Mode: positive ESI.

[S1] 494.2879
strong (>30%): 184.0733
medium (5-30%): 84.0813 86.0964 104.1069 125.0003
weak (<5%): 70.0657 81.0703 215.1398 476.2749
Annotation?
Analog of PC 16:0; mass difference -16.0313, -CH4. Likely C23H44NO8P, observed as [M+H]+. The formula is firmer than the structure. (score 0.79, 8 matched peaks). Observed at 3.6 min.

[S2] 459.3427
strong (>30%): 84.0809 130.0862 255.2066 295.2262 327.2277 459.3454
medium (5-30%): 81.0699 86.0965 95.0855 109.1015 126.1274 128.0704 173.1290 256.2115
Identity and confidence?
C24H47N2O6+; most likely C24H46N2O6 as [M+H]+. No structure assigned. Observed at 3.7 min.

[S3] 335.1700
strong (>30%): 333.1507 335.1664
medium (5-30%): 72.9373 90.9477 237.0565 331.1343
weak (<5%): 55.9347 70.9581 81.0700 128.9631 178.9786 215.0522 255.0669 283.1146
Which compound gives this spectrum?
No confident match or formula. Observed at 7.9 min.

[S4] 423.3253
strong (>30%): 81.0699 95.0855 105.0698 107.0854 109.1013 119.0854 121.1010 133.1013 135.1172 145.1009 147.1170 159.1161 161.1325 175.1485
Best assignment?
Level 3: related to the [M+H-H2O]+ ion of Ursolic acid, CC1CCC2(C(=O)O)CCC3(C)C(=CCC4C5(C)CCC(O)C(C)(C)C5CCC43C)C2C1C, with -CH4 (-16.0313 Da). That gives C29H43O2+. The formula is firmer than the structure. Observed at 5.4 min.

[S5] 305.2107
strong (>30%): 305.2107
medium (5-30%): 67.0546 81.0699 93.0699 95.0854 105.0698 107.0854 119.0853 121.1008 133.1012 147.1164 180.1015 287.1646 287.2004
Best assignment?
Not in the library, but it fragments like FA 18:4 offset by +27.9949 = +CO. Formula C19H28O3, [M+H]+. The formula is firmer than the structure. Observed at 4.5 min.

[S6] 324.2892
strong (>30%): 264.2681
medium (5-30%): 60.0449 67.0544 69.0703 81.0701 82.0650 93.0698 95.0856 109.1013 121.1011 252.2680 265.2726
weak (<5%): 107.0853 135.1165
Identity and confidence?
Composition C20H38NO2+; not identified further. Observed at 6.8 min.

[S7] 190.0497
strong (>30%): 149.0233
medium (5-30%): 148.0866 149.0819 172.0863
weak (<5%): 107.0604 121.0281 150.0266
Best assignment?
Composition C10H8NO3+; not identified further. This ion alone may not settle the call. Observed at 9.1 min.

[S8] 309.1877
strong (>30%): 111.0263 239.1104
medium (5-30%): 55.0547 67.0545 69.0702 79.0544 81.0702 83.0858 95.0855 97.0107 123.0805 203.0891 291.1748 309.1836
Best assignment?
The ion is best explained as C18H29O2S+. Observed at 6.3 min.

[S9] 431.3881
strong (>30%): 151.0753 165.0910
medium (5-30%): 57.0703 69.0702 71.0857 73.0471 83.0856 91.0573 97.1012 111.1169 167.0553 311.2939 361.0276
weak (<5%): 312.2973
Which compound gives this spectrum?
C29H51O2+; most likely C29H50O2 as [M+H]+. No structure assigned. Observed at 7.5 min.

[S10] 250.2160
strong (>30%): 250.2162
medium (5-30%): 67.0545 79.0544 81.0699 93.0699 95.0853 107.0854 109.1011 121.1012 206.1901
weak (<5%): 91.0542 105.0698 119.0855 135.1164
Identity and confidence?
Composition C16H28NO+; not identified further. Observed at 3.9 min.

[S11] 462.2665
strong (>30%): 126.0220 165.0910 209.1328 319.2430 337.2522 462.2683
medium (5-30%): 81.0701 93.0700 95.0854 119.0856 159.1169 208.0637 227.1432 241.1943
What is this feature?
Best ion formula, uncertain: C26H40NO4S+. Observed at 7.1 min.

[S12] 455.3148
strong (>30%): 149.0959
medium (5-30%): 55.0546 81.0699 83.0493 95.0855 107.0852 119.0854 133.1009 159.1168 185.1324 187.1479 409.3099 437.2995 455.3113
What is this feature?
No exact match. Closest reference: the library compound, CC1(C(=O)O)CCC2(C)CCC3(C)C(=C2C1)CC(=O)C1C2(C)CCC(=O)C(C)(C)C2CCC13C ([M+H]+ 469.3312), shifted by -14.0157 (-CH2). That gives C29H42O4 ([M+H]+). Treat the relationship as a lead only. Observed at 6.5 min.

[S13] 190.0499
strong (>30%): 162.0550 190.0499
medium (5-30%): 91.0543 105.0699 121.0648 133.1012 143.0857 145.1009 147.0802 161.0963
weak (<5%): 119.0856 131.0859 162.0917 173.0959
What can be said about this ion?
C10H8NO3+; most likely C10H7NO3 as [M+H]+. No structure assigned. Likely class: Quinolines and derivatives. Observed at 3.1 min.
Possible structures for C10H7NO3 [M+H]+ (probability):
0.31 Kynurenic acid, O=C(O)c1cc(=O)c2ccccc2[nH]1
0.07 8-hydroxy-2-quinolinecarboxylic acid, O=C(O)c1ccc2cccc(O)c2n1
0.62 not listed

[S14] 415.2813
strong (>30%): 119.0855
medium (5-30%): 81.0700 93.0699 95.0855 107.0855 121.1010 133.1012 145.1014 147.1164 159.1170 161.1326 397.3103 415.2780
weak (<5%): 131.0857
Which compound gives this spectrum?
C24H40NaO4+; most likely C24H40O4 as [M+Na]+. No structure assigned. Observed at 5.4 min.
Possible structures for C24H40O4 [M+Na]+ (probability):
0.20 Deoxycholic acid, CC(CCC(=O)O)C1CCC2C3CCC4CC(O)CCC4(C)C3CC(O)C12C
0.07 ChenoDeoxyCholic acid, CC(CCC(=O)O)C1CCC2C3C(O)CC4CC(O)CCC4(C)C3CCC12C
0.06 Hyodeoxycholic acid, CC(CCC(=O)O)C1CCC2C3CC(O)C4CC(O)CCC4(C)C3CCC12C
0.04 COC(=O)CC(C)C1CCC2C3C(O)CC4CC(O)CCC4(C)C3CCC12C
0.63 not listed

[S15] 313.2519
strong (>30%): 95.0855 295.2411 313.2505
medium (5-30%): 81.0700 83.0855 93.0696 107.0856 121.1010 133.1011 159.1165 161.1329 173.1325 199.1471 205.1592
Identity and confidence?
No confident match or formula. Observed at 7.1 min.

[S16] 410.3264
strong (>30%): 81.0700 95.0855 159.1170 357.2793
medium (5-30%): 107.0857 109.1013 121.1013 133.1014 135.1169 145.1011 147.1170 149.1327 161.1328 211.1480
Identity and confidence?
Tentative: ChenoDeoxyCholic acid (C24H40O4, [M+NH4]+), C(C)(CCC(=O)O)C1CCC2C3C(O)CC4CC(O)CCC4(C)C3CCC12C, or a close isomer. The spectrum does not separate it from Deoxycholic acid (CC(CCC(=O)O)C1CCC2C3CCC4CC(O)CCC4(C)C3CC(O)C12C). Observed at 5.7 min.

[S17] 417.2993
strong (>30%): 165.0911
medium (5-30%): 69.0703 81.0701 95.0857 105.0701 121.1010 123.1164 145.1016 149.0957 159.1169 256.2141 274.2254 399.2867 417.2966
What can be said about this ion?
Best ion formula, uncertain: C26H41O4+. Observed at 7.0 min.

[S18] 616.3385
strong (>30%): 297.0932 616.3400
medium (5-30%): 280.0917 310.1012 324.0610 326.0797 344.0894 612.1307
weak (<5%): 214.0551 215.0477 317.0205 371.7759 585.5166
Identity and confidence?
Unknown. Observed at 7.3 min.

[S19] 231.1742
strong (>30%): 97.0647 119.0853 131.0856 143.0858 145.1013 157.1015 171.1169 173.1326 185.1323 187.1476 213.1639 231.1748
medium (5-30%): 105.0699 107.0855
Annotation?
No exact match. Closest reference: 5-hydroxyculmorin, CC1(C)C(O)CCC2(C)C3C(O)CC2(C)C(O)C31 ([M+H-2H2O]+ 219.1743), shifted by +12.0000 (+C). Ion formula C16H23O+. Treat the relationship as a lead only. Observed at 6.4 min.

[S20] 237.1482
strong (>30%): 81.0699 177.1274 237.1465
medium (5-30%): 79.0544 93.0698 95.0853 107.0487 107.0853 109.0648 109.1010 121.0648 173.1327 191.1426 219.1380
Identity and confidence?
Not annotated. Observed at 4.2 min.

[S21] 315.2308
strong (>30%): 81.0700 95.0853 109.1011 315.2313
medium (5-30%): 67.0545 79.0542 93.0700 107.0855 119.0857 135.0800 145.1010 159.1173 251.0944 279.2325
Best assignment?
Composition C21H31O2+; not identified further. Observed at 5.7 min.
Possible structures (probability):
0.20 oxymetholone, CC12CC(=CO)C(=O)CC1CCC1C2CCC2(C)C1CCC2(C)O as [M+H-H2O]+
0.07 CC12CCC3C(CCC4CCCCC43C)C1CC=C2C(=O)C=O as [M+H]+
0.06 C#CCC12CCC3C(CCC4CC(O)CCC43C)C1CC=C2O as [M+H]+
0.04 3,5-Cyclo-5alpha,17alpha-pregn-20-yne-6beta,17-diol, C#CC1(O)CCC2C3CC(O)C45CC4CCC5(C)C3CCC21C as [M+H]+
0.03 17-alpha-Pregn-5-en-20-yne-3-beta,17-beta-diol, C#CC1(O)CCC2C3CC=C4CC(O)CCC4(C)C3CCC21C as [M+H]+
0.60 not listed

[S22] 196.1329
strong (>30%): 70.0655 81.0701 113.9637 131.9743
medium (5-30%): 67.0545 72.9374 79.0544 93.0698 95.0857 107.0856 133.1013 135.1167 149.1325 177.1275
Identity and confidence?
Composition C11H18NO2+; not identified further. Observed at 3.6 min.
Possible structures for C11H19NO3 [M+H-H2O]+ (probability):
0.08 1-(4-methylpentanoyl)pyrrolidine-2-carboxylic acid, CC(C)CCC(=O)N1CCCC1C(=O)O (in silico)
0.06 1-hexanoylpyrrolidine-2-carboxylic acid, CCCCCC(=O)N1CCCC1C(=O)O
0.86 not listed

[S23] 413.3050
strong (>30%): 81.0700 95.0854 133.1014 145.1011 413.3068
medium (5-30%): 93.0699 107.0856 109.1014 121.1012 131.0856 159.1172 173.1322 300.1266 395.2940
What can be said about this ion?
Level 3: related to the [M+H-H2O]+ ion of 9-acetyl-17-hydroxy-10,14-dimethyl-20-oxahexacyclo[11.9.0.0<2,10>.0<4,9>.0<14, 19>.0<19,21>]docosane, CC(=O)C12CCCCC1CC1C3CC4OC45CC(O)CCC5(C)C3CCC12C, with +C2H4O (+44.0262 Da). Ion formula C27H41O3+. Treat the relationship as a lead only. Observed at 4.6 min.

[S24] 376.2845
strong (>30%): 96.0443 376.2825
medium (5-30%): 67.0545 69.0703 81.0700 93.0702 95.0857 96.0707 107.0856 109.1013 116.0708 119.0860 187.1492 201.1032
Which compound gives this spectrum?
Composition C23H38NO3+; not identified further. Observed at 5.9 min.

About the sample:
Organism or sample type: Mus musculus
Acquired on: Q Exactive
Preparation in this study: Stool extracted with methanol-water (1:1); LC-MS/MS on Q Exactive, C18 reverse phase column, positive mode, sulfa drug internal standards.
Sleep: ad libitum
Material: stool
Extract: methanol-water (1:1)
Time: necropsy
Strain: C57BL/6N
Treatment: BBS (control)
Method: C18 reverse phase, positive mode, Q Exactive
Latitude and longitude as deposited: 42.06 N, 87.67 W
Data set: ONR Primary - Stool
